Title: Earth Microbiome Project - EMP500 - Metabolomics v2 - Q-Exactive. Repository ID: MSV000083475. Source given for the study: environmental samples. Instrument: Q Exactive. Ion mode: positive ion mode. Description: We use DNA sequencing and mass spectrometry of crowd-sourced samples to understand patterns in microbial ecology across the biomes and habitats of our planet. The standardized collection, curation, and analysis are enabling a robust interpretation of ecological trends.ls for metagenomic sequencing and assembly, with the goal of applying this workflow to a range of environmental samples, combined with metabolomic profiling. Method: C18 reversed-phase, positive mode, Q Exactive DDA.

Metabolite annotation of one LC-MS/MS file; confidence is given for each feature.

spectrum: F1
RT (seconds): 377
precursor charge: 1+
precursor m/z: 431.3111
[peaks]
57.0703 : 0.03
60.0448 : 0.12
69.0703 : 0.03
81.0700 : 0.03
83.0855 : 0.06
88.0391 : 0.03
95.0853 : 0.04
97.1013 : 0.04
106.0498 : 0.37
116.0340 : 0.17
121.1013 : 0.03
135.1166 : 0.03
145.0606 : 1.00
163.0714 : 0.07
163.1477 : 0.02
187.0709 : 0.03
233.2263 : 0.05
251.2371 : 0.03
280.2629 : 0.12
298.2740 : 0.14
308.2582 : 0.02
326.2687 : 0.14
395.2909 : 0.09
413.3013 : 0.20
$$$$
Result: Ion C22H43N2O6+, likely [M+H]+ of C22H42N2O6; structure open. Class: Carboxylic acids and derivatives. Confidence 0.99.
Chance of each structure for C22H42N2O6 [M+H]+: 0.30 N-3-hydroxy-13-methyl-hexadecanoyl glycyl-serine, CC(C)CCCCCCCCCCCC(O)CC(=O)NCC(=O)NC(CO)C(=O)O | 0.03 CCCCCCCCCCCCCCC(O)CC(=O)NCC(=O)NC(CO)C(=O)O (in silico) | 0.03 CCCC(C)CCCCCCCCCC(O)CC(=O)NCC(=O)NC(CO)C(=O)O | 0.64 none of these
Peaks: m/z 60.0448 C2H6NO+ | m/z 83.0855 C6H11+ | m/z 95.0853 C7H11+ | m/z 106.0498 C3H8NO3+ | m/z 116.0340 C4H6NO3+ | m/z 145.0606 C5H9N2O3+ | m/z 163.0714 C5H11N2O4+ | m/z 233.2263 C17H29+ | m/z 280.2629 C18H34NO+ | m/z 298.2740 C18H36NO2+ | m/z 326.2687 C19H36NO3+ | m/z 395.2909 C22H39N2O4+ (2 H2O lost) | m/z 413.3013 C22H41N2O5+ (H2O lost)

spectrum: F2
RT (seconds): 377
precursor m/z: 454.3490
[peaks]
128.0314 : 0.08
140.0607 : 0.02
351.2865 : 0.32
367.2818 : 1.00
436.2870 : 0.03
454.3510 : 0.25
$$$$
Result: No confident match or formula.

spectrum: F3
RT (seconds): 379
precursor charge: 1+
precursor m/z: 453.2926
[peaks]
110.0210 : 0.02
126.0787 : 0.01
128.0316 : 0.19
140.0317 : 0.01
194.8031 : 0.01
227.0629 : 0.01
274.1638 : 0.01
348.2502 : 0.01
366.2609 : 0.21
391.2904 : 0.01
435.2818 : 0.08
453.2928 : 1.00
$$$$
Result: Ion C22H42N2NaO6+, likely [M+Na]+ of C22H42N2O6; structure open. Class: Carboxylic acids and derivatives. Confidence 1.00.
Chance of each structure for C22H42N2O6 [M+Na]+: 0.44 N-3-hydroxy-13-methyl-hexadecanoyl glycyl-serine, CC(C)CCCCCCCCCCCC(O)CC(=O)NCC(=O)NC(CO)C(=O)O | 0.05 CCCCCCCCCCCCCCC(O)CC(=O)NCC(=O)NC(CO)C(=O)O (in silico) | 0.51 none of these
Peaks: m/z 110.0210 C3H5NNaO2+ | m/z 128.0316 C3H7NNaO3+ | m/z 140.0317 C4H7NNaO3+ | m/z 227.0629 C7H12N2NaO5+ | m/z 348.2502 C19H35NNaO3+ | m/z 366.2609 C19H37NNaO4+ (C3H5NO2 lost) | m/z 435.2818 C22H40N2NaO5+ (H2O lost) | m/z 453.2928 C22H42N2NaO6+ precursor

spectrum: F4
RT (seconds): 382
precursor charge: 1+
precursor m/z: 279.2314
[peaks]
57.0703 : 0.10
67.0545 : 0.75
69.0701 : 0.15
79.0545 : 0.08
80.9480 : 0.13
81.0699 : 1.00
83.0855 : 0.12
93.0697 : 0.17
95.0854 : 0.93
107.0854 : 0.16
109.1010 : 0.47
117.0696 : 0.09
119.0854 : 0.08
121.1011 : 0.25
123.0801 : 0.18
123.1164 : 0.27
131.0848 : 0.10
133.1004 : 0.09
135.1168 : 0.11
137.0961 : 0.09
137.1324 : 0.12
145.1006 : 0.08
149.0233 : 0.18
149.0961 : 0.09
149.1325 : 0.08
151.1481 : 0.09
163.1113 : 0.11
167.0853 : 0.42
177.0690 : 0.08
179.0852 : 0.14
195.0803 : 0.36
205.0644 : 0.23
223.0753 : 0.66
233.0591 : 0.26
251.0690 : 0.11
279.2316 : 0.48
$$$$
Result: The ion is C18H31O2+. Confidence 1.00.
Peaks: m/z 57.0703 C4H9+ | m/z 67.0545 C5H7+ | m/z 69.0701 C5H9+ | m/z 79.0545 C6H7+ | m/z 81.0699 C6H9+ | m/z 83.0855 C6H11+ | m/z 93.0697 C7H9+ | m/z 95.0854 C7H11+ | m/z 107.0854 C8H11+ | m/z 109.1010 C8H13+ | m/z 117.0696 C9H9+ | m/z 119.0854 C9H11+ | m/z 121.1011 C9H13+ | m/z 123.0801 C8H11O+ | m/z 123.1164 C9H15+ | m/z 131.0848 C10H11+ | m/z 133.1004 C10H13+ | m/z 135.1168 C10H15+ | m/z 137.0961 C9H13O+ | m/z 137.1324 C10H17+ | m/z 145.1006 C11H13+ | m/z 149.0961 C10H13O+ | m/z 149.1325 C11H17+ | m/z 151.1481 C11H19+ | m/z 163.1113 C11H15O+ | m/z 279.2316 C18H31O2+ precursor

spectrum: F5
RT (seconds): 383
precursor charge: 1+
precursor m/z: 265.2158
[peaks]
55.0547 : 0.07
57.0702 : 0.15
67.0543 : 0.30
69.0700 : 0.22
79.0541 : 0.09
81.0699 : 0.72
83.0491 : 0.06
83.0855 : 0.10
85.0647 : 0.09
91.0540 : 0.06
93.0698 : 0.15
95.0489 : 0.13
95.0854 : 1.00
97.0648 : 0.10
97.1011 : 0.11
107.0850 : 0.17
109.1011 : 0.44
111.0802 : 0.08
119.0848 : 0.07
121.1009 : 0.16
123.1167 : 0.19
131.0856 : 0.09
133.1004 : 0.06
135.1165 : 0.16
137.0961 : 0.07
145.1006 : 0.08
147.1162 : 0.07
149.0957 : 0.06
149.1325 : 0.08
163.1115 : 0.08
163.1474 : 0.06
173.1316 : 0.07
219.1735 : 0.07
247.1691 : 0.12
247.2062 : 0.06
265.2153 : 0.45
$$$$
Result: The ion is C17H29O2+. Class: Fatty Acyls. Confidence 1.00.
Peaks: m/z 55.0547 C4H7+ | m/z 57.0702 C4H9+ | m/z 67.0543 C5H7+ | m/z 69.0700 C5H9+ | m/z 79.0541 C6H7+ | m/z 81.0699 C6H9+ | m/z 83.0491 C5H7O+ | m/z 83.0855 C6H11+ | m/z 85.0647 C5H9O+ | m/z 91.0540 C7H7+ | m/z 93.0698 C7H9+ | m/z 95.0489 C6H7O+ | m/z 95.0854 C7H11+ | m/z 97.0648 C6H9O+ | m/z 97.1011 C7H13+ | m/z 107.0850 C8H11+ | m/z 109.1011 C8H13+ | m/z 111.0802 C7H11O+ | m/z 119.0848 C9H11+ | m/z 121.1009 C9H13+ | m/z 123.1167 C9H15+ | m/z 131.0856 C10H11+ | m/z 133.1004 C10H13+ | m/z 135.1165 C10H15+ | m/z 137.0961 C9H13O+ | m/z 145.1006 C11H13+ | m/z 147.1162 C11H15+ | m/z 149.0957 C10H13O+ | m/z 149.1325 C11H17+ | m/z 163.1115 C11H15O+ | m/z 163.1474 C12H19+ | m/z 219.1735 C15H23O+ (C2H6O lost) | m/z 247.2062 C17H27O+ (H2O lost) | m/z 265.2153 C17H29O2+ precursor

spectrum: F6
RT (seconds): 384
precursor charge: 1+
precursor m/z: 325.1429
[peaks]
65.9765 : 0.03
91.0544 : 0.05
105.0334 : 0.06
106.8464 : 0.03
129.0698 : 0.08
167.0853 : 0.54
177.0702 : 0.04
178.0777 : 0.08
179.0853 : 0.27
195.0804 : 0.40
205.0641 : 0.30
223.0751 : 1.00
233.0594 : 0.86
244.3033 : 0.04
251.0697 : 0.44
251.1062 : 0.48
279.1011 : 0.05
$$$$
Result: The ion is C20H21O4+. Confidence 0.99.
Peaks: m/z 91.0544 C7H7+ | m/z 105.0334 C7H5O+ | m/z 129.0698 C10H9+ | m/z 167.0853 C13H11+ | m/z 179.0853 C14H11+ | m/z 195.0804 C14H11O+ | m/z 205.0641 C15H9O+ | m/z 223.0751 C15H11O2+ | m/z 251.0697 C16H11O3+ (C4H10O lost) | m/z 251.1062 C17H15O2+ (C3H6O2 lost) | m/z 279.1011 C18H15O3+ (C2H6O lost)

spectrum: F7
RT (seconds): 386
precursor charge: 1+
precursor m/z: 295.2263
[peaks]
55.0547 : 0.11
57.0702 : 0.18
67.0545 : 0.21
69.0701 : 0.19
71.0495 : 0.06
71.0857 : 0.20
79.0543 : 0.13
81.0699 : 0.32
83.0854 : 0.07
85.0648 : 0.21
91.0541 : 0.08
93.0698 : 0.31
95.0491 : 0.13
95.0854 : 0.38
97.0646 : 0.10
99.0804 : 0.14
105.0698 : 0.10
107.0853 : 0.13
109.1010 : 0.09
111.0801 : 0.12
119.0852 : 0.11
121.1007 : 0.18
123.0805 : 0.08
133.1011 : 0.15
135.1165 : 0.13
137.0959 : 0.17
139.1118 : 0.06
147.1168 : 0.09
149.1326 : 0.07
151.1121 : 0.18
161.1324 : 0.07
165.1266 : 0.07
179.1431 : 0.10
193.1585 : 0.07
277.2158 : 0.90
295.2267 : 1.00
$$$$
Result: The ion is C18H31O3+. Confidence 1.00.
Peaks: m/z 55.0547 C4H7+ | m/z 57.0702 C4H9+ | m/z 67.0545 C5H7+ | m/z 69.0701 C5H9+ | m/z 71.0495 C4H7O+ | m/z 71.0857 C5H11+ | m/z 79.0543 C6H7+ | m/z 81.0699 C6H9+ | m/z 83.0854 C6H11+ | m/z 85.0648 C5H9O+ | m/z 91.0541 C7H7+ | m/z 93.0698 C7H9+ | m/z 95.0491 C6H7O+ | m/z 95.0854 C7H11+ | m/z 97.0646 C6H9O+ | m/z 99.0804 C6H11O+ | m/z 105.0698 C8H9+ | m/z 107.0853 C8H11+ | m/z 109.1010 C8H13+ | m/z 111.0801 C7H11O+ | m/z 119.0852 C9H11+ | m/z 121.1007 C9H13+ | m/z 123.0805 C8H11O+ | m/z 133.1011 C10H13+ | m/z 135.1165 C10H15+ | m/z 137.0959 C9H13O+ | m/z 139.1118 C9H15O+ | m/z 147.1168 C11H15+ | m/z 149.1326 C11H17+ | m/z 151.1121 C10H15O+ | m/z 161.1324 C12H17+ | m/z 165.1266 C11H17O+ | m/z 179.1431 C12H19O+ | m/z 193.1585 C13H21O+ | m/z 277.2158 C18H29O2+ (H2O lost) | m/z 295.2267 C18H31O3+ precursor

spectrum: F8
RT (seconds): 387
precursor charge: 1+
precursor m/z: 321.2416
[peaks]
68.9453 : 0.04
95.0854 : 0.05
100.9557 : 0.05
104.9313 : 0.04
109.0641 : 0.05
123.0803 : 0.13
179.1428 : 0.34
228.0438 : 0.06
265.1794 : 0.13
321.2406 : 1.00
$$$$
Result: The ion is C20H33O3+. Confidence 1.00.
Peaks: m/z 95.0854 C7H11+ | m/z 109.0641 C7H9O+ | m/z 123.0803 C8H11O+ | m/z 179.1428 C12H19O+ | m/z 265.1794 C16H25O3+ (C4H8 lost) | m/z 321.2406 C20H33O3+ precursor

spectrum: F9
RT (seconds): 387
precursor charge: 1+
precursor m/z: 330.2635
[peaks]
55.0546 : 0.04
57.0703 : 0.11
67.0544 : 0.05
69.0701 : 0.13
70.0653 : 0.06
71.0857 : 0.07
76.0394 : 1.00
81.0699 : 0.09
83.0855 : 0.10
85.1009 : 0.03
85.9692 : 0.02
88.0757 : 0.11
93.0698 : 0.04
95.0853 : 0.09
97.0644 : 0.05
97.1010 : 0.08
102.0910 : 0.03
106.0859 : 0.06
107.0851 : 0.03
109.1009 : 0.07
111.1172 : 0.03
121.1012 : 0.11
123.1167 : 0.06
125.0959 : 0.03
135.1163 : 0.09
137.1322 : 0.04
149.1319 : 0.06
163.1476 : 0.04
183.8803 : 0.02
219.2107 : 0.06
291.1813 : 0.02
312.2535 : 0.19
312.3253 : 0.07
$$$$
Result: [M+H]+, C18H35NO4, CCCCCCCCCCCCCC(O)CC(=O)NCC(=O)O, 3-hydroxyhexadecanoyl glycine [level 2] Branching and double-bond position are not determined by this spectrum.
Peaks: m/z 55.0546 C4H7+ | m/z 57.0703 C4H9+ | m/z 67.0544 C5H7+ | m/z 69.0701 C5H9+ | m/z 71.0857 C5H11+ | m/z 76.0394 C2H6NO2+ | m/z 81.0699 C6H9+ | m/z 83.0855 C6H11+ | m/z 85.1009 C6H13+ | m/z 93.0698 C7H9+ | m/z 95.0853 C7H11+ | m/z 97.0644 C6H9O+ | m/z 97.1010 C7H13+ | m/z 107.0851 C8H11+ | m/z 109.1009 C8H13+ | m/z 111.1172 C8H15+ | m/z 121.1012 C9H13+ | m/z 123.1167 C9H15+ | m/z 135.1163 C10H15+ | m/z 137.1322 C10H17+ | m/z 149.1319 C11H17+ | m/z 163.1476 C12H19+ | m/z 219.2107 C16H27+ | m/z 312.2535 C18H34NO3+ (H2O lost)

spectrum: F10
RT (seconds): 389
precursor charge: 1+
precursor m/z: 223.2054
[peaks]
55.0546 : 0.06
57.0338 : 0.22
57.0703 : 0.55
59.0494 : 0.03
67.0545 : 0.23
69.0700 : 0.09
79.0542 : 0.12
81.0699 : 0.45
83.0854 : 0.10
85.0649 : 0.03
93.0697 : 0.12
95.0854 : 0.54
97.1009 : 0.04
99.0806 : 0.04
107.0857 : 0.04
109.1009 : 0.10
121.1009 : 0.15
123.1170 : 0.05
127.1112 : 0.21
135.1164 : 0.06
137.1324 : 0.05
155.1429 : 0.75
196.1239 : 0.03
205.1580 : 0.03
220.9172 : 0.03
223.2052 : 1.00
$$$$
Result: The ion is C15H27O+. Confidence 1.00.
Peaks: m/z 55.0546 C4H7+ | m/z 57.0338 C3H5O+ | m/z 57.0703 C4H9+ | m/z 59.0494 C3H7O+ | m/z 67.0545 C5H7+ | m/z 69.0700 C5H9+ | m/z 79.0542 C6H7+ | m/z 81.0699 C6H9+ | m/z 83.0854 C6H11+ | m/z 85.0649 C5H9O+ | m/z 93.0697 C7H9+ | m/z 95.0854 C7H11+ | m/z 97.1009 C7H13+ | m/z 99.0806 C6H11O+ | m/z 107.0857 C8H11+ | m/z 109.1009 C8H13+ | m/z 121.1009 C9H13+ | m/z 123.1170 C9H15+ | m/z 127.1112 C8H15O+ (C7H12 lost) | m/z 135.1164 C10H15+ (C5H12O lost) | m/z 137.1324 C10H17+ (C5H10O lost) | m/z 155.1429 C10H19O+ (C5H8 lost) | m/z 223.2052 C15H27O+ precursor

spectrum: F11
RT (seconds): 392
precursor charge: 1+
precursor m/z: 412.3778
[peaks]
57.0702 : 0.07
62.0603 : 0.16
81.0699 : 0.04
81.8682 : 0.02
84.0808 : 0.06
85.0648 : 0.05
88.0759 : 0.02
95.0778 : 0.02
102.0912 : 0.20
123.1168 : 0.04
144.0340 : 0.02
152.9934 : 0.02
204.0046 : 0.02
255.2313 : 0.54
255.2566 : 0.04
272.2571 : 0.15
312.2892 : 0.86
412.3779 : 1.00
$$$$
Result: Ion C25H50NO3+, likely [M+H]+ of C25H49NO3; structure open. Class: Fatty Acyls. Confidence 0.89.
Chance of each structure for C25H49NO3 [M+H]+: 0.18 CCCCCCCCCCCCCC(=O)OCCN1C(C)(C)CC(O)CC1(C)C (in silico) | 0.82 none of these
Peaks: m/z 57.0702 C4H9+ | m/z 62.0603 C2H8NO+ | m/z 81.0699 C6H9+ | m/z 84.0808 C5H10N+ | m/z 85.0648 C5H9O+ | m/z 102.0912 C5H12NO+ | m/z 123.1168 C9H15+ | m/z 255.2313 C16H31O2+ | m/z 272.2571 C16H34NO2+ | m/z 312.2892 C19H38NO2+ | m/z 412.3779 C25H50NO3+ precursor

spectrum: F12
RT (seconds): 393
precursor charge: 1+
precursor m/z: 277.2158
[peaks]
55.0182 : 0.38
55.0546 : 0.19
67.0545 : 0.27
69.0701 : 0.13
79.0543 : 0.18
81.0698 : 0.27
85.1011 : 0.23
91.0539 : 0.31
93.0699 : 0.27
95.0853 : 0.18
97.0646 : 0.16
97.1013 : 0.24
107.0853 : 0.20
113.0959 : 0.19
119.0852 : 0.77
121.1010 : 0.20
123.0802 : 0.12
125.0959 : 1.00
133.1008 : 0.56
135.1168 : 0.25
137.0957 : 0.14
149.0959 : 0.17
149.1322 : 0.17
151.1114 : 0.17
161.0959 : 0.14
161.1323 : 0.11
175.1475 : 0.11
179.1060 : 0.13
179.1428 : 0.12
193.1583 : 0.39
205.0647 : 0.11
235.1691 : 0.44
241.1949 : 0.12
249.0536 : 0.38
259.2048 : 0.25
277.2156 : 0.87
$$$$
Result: The ion is C18H29O2+. Confidence 1.00.
Peaks: m/z 55.0182 C3H3O+ | m/z 55.0546 C4H7+ | m/z 67.0545 C5H7+ | m/z 69.0701 C5H9+ | m/z 79.0543 C6H7+ | m/z 81.0698 C6H9+ | m/z 85.1011 C6H13+ | m/z 91.0539 C7H7+ | m/z 93.0699 C7H9+ | m/z 95.0853 C7H11+ | m/z 97.0646 C6H9O+ | m/z 97.1013 C7H13+ | m/z 107.0853 C8H11+ | m/z 113.0959 C7H13O+ | m/z 119.0852 C9H11+ | m/z 121.1010 C9H13+ | m/z 123.0802 C8H11O+ | m/z 125.0959 C8H13O+ | m/z 133.1008 C10H13+ | m/z 135.1168 C10H15+ | m/z 137.0957 C9H13O+ | m/z 149.0959 C10H13O+ | m/z 149.1322 C11H17+ | m/z 151.1114 C10H15O+ | m/z 161.0959 C11H13O+ | m/z 161.1323 C12H17+ | m/z 175.1475 C13H19+ | m/z 179.1060 C11H15O2+ (C7H14 lost) | m/z 179.1428 C12H19O+ (C6H10O lost) | m/z 193.1583 C13H21O+ (C5H8O lost) | m/z 235.1691 C15H23O2+ (C3H6 lost) | m/z 241.1949 C18H25+ (2 H2O lost) | m/z 259.2048 C18H27O+ (H2O lost) | m/z 277.2156 C18H29O2+ precursor

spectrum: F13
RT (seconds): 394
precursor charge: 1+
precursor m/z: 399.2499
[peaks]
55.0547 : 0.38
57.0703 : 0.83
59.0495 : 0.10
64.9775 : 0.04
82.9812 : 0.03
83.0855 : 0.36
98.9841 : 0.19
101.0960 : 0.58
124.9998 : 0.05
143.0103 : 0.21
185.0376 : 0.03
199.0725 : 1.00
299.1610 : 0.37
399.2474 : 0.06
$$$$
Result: C18H39O7P, seen as [M+H]+; assigned to Tri(butoxyethyl)phosphate, CCCCOCCOP(=O)(OCCOCCCC)OCCOCCCC. Class: Organic phosphoric acids and derivatives. Confidence 0.97.
Chance of each structure for C18H39O7P [M+H]+: 0.97 Tri(butoxyethyl)phosphate, CCCCOCCOP(=O)(OCCOCCCC)OCCOCCCC | 0.03 none of these
Peaks: m/z 55.0547 C4H7+ | m/z 57.0703 C4H9+ | m/z 59.0495 C3H7O+ | m/z 83.0855 C6H11+ | m/z 98.9841 H4O4P+ | m/z 101.0960 C6H13O+ | m/z 124.9998 C2H6O4P+ | m/z 143.0103 C2H8O5P+ | m/z 199.0725 C6H16O5P+ | m/z 299.1610 C12H28O6P+ | m/z 399.2474 C18H40O7P+ precursor

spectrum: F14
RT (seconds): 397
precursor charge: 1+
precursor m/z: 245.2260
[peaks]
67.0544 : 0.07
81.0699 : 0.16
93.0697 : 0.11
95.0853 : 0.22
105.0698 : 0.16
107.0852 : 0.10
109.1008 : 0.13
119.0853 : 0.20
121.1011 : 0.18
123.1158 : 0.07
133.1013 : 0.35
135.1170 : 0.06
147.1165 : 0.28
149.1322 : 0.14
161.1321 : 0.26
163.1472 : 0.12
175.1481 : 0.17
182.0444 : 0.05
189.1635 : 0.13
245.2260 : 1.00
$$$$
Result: The ion is C18H29+. Confidence 1.00.
Peaks: m/z 67.0544 C5H7+ | m/z 81.0699 C6H9+ | m/z 93.0697 C7H9+ | m/z 95.0853 C7H11+ | m/z 105.0698 C8H9+ | m/z 107.0852 C8H11+ | m/z 109.1008 C8H13+ | m/z 119.0853 C9H11+ | m/z 121.1011 C9H13+ | m/z 123.1158 C9H15+ | m/z 133.1013 C10H13+ | m/z 135.1170 C10H15+ | m/z 147.1165 C11H15+ (C7H14 lost) | m/z 149.1322 C11H17+ (C7H12 lost) | m/z 161.1321 C12H17+ (C6H12 lost) | m/z 163.1472 C12H19+ (C6H10 lost) | m/z 175.1481 C13H19+ (C5H10 lost) | m/z 189.1635 C14H21+ (C4H8 lost) | m/z 245.2260 C18H29+ precursor

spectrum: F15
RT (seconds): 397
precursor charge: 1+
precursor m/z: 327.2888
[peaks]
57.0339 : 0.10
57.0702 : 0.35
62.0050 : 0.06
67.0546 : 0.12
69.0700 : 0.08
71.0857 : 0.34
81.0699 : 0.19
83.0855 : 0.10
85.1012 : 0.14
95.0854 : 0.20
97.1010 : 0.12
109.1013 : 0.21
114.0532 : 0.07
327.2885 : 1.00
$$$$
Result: The ion is C20H39O3+. Class: Glycerolipids. Confidence 1.00.
Peaks: m/z 57.0339 C3H5O+ | m/z 57.0702 C4H9+ | m/z 67.0546 C5H7+ | m/z 69.0700 C5H9+ | m/z 71.0857 C5H11+ | m/z 81.0699 C6H9+ | m/z 83.0855 C6H11+ | m/z 85.1012 C6H13+ | m/z 95.0854 C7H11+ | m/z 97.1010 C7H13+ | m/z 109.1013 C8H13+ | m/z 327.2885 C20H39O3+ precursor

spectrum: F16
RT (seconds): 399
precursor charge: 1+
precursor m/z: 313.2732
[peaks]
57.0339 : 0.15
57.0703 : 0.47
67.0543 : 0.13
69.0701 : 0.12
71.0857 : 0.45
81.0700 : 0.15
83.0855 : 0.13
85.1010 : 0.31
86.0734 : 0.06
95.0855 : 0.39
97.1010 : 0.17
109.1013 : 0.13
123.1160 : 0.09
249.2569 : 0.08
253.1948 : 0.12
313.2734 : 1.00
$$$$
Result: The ion is C19H37O3+. Class: Glycerolipids. Confidence 1.00.
Peaks: m/z 57.0339 C3H5O+ | m/z 57.0703 C4H9+ | m/z 67.0543 C5H7+ | m/z 69.0701 C5H9+ | m/z 71.0857 C5H11+ | m/z 81.0700 C6H9+ | m/z 83.0855 C6H11+ | m/z 85.1010 C6H13+ | m/z 95.0855 C7H11+ | m/z 97.1010 C7H13+ | m/z 109.1013 C8H13+ | m/z 123.1160 C9H15+ | m/z 249.2569 C18H33+ (CH2O2 + H2O lost) | m/z 313.2734 C19H37O3+ precursor

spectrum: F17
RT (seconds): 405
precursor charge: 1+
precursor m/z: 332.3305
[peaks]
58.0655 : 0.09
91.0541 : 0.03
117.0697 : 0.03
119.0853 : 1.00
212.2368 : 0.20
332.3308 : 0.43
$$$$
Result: The ion is C23H42N+. Class: Benzene and substituted derivatives. Confidence 1.00.
Peaks: m/z 58.0655 C3H8N+ | m/z 119.0853 C9H11+ | m/z 212.2368 C14H30N+ | m/z 332.3308 C23H42N+ precursor

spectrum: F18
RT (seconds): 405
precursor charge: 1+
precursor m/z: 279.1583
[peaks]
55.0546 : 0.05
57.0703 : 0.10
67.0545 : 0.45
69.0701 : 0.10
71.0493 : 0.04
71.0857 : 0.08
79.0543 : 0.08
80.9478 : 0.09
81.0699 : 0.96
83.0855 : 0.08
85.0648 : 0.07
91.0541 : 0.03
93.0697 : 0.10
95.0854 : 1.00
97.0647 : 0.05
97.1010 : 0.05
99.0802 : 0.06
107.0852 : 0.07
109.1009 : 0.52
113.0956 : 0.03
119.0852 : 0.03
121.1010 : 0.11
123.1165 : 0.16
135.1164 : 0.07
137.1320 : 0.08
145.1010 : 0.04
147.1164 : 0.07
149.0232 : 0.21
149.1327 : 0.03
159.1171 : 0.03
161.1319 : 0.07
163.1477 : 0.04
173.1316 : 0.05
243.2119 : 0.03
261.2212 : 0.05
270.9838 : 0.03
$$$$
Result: Ion C16H23O4+, likely [M+H]+ of C16H22O4; structure open. Confidence 0.98.
Peaks: m/z 55.0546 C4H7+ | m/z 57.0703 C4H9+ | m/z 67.0545 C5H7+ | m/z 69.0701 C5H9+ | m/z 71.0857 C5H11+ | m/z 79.0543 C6H7+ | m/z 81.0699 C6H9+ | m/z 83.0855 C6H11+ | m/z 85.0648 C5H9O+ | m/z 93.0697 C7H9+ | m/z 95.0854 C7H11+ | m/z 97.0647 C6H9O+ | m/z 97.1010 C7H13+ | m/z 99.0802 C6H11O+ | m/z 107.0852 C8H11+ | m/z 109.1009 C8H13+ | m/z 121.1010 C9H13+ | m/z 123.1165 C9H15+ | m/z 135.1164 C10H15+ | m/z 137.1320 C10H17+ | m/z 145.1010 C11H13+ | m/z 147.1164 C11H15+ | m/z 149.0232 C8H5O3+ | m/z 161.1319 C12H17+ | m/z 173.1316 C13H17+
